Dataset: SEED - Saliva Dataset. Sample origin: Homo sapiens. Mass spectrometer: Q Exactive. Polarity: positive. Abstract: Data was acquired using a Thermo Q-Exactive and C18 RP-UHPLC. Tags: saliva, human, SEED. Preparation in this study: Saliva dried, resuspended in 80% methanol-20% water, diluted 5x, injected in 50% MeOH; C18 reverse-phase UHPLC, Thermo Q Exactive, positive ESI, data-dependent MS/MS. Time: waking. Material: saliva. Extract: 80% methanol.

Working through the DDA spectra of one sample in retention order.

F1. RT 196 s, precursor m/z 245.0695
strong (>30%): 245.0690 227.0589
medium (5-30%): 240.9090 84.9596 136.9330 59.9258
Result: Unassigned.

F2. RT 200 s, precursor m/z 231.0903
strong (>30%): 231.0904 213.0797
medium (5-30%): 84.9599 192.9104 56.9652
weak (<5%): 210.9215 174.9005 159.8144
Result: Unassigned.

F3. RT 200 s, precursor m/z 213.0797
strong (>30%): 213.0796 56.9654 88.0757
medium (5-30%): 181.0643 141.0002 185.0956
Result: Unknown.

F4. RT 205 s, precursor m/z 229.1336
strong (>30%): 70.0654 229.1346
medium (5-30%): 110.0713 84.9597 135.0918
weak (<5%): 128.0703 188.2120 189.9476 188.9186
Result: Likely formula C14H16N2O ([M+H]+, ion C14H17N2O+). Estimated probability 0.96.
Peak assignments: 229.1346 = precursor; 135.0918 = C8H11N2+; 70.0654 = C4H8N+

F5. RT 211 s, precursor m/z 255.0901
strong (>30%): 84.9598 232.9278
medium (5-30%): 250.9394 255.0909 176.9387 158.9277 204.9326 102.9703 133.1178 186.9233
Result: Not annotated.

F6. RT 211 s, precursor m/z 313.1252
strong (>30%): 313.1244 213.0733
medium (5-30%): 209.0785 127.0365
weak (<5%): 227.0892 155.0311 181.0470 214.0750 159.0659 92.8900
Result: Likely formula C13H22O7 ([M+Na]+, ion C13H22NaO7+). Estimated probability 0.91.
Peak assignments: 313.1244 = precursor; 227.0892 = C9H16NaO5+; 213.0733 = C8H14NaO5+; 209.0785 = C9H14NaO4+; 181.0470 = C7H10NaO4+; 159.0659 = C7H11O4+; 155.0311 = C5H8NaO4+; 127.0365 = C4H8NaO3+
Possible structures for C13H22O7 [M+Na]+ (probability): COC(=O)CC(C)OC(=O)CC(C)OC(=O)CC(C)O, p=13%; something else, p=87%

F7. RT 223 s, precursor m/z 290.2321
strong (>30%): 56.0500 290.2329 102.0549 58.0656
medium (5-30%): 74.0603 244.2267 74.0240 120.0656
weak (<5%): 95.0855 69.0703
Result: Likely formula C15H31NO4 ([M+H]+, ion C15H32NO4+). Estimated probability 0.90.
Peak assignments: 290.2329 = precursor; 244.2267 = C14H30NO2+; 120.0656 = C4H10NO3+; 102.0549 = C4H8NO2+; 74.0603 = C3H8NO+; 74.0240 = C2H4NO2+; 58.0656 = C3H8N+; 56.0500 = C3H6N+

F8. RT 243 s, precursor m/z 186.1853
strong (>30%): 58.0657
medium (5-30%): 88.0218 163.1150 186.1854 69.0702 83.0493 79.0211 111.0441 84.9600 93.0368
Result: The ion is C11H24NO+. Possibly formed in the source. Estimated probability 0.99.
Peak assignments: 186.1854 = precursor; 83.0493 = C5H7O+; 69.0702 = C5H9+; 58.0657 = C3H8N+

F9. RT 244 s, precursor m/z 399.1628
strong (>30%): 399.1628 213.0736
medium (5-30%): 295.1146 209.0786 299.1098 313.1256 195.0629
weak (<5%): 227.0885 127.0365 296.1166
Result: Likely formula C17H28O9 ([M+Na]+, ion C17H28NaO9+). Estimated probability 1.00.
Peak assignments: 399.1628 = precursor; 313.1256 = C13H22NaO7+; 299.1098 = C12H20NaO7+; 295.1146 = C13H20NaO6+; 227.0885 = C9H16NaO5+; 213.0736 = C8H14NaO5+; 209.0786 = C9H14NaO4+; 195.0629 = C8H12NaO4+; 127.0365 = C4H8NaO3+
Possible structures for C17H28O9 [M+Na]+ (probability): COC(=O)CC(C)OC(=O)CC(C)OC(=O)CC(C)OC(=O)CC(C)O (in silico), p=20%; something else, p=80%

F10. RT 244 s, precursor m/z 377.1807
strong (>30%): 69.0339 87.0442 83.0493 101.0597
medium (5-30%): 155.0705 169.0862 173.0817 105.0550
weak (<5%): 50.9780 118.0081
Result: Likely formula C17H28O9 ([M+H]+, ion C17H29O9+). Estimated probability 0.92.
Peak assignments: 173.0817 = C8H13O4+; 169.0862 = C9H13O3+; 155.0705 = C8H11O3+; 105.0550 = C4H9O3+; 101.0597 = C5H9O2+; 87.0442 = C4H7O2+; 83.0493 = C5H7O+; 69.0339 = C4H5O+
Possible structures for C17H28O9 [M+H]+ (probability): COC(=O)CC(C)OC(=O)CC(C)OC(=O)CC(C)OC(=O)CC(C)O (in silico), p=15%; COC(C)CC(=O)OC(C)CC(=O)OC(C)CC(=O)OC(C)CC(=O)O (in silico), p=3%; something else, p=82%

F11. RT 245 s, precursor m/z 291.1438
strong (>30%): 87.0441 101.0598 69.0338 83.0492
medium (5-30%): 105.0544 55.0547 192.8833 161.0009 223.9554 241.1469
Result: Likely formula C13H22O7 ([M+H]+, ion C13H23O7+). Estimated probability 0.98.
Peak assignments: 105.0544 = C4H9O3+; 101.0598 = C5H9O2+; 87.0441 = C4H7O2+; 83.0492 = C5H7O+; 69.0338 = C4H5O+; 55.0547 = C4H7+

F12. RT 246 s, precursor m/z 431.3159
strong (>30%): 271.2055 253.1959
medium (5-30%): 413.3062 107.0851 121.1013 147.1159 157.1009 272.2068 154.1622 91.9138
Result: Likely formula C27H42O4 ([M+H]+, ion C27H43O4+). Estimated probability 0.96.
Peak assignments: 413.3062 = C27H41O3+; 271.2055 = C19H27O+; 253.1959 = C19H25+; 157.1009 = C12H13+; 147.1159 = C11H15+; 121.1013 = C9H13+; 107.0851 = C8H11+
Possible structures for C27H42O4 [M+H]+ (probability): Nuatigenin, CC1C2C(CC3C4CC=C5CC(O)CCC5(C)C4CCC32C)OC12CCC(C)(CO)O2, p=7%; Isonarthogenin, CC1C2C(CC3C4CC=C5CC(O)CCC5(C)C4CCC32C)OC12CCC(CO)CO2, p=7%; CC1C2C(CC3C4CCC5CC(O)CCC5(C)C4C=CC32C)OC12CCC(C)(O)CO2, p=7%; CC1COC2(OC3CC4C5CC=C6CC(O)CCC6(C)C5CCC4(C)C3C2C)C(O)C1, p=5%; CC1C2C(CC3C4CC=C5CC(O)CCC5(C)C4CCC32C)OC12CC(C)(CO)CO2, p=4%; something else, p=70%
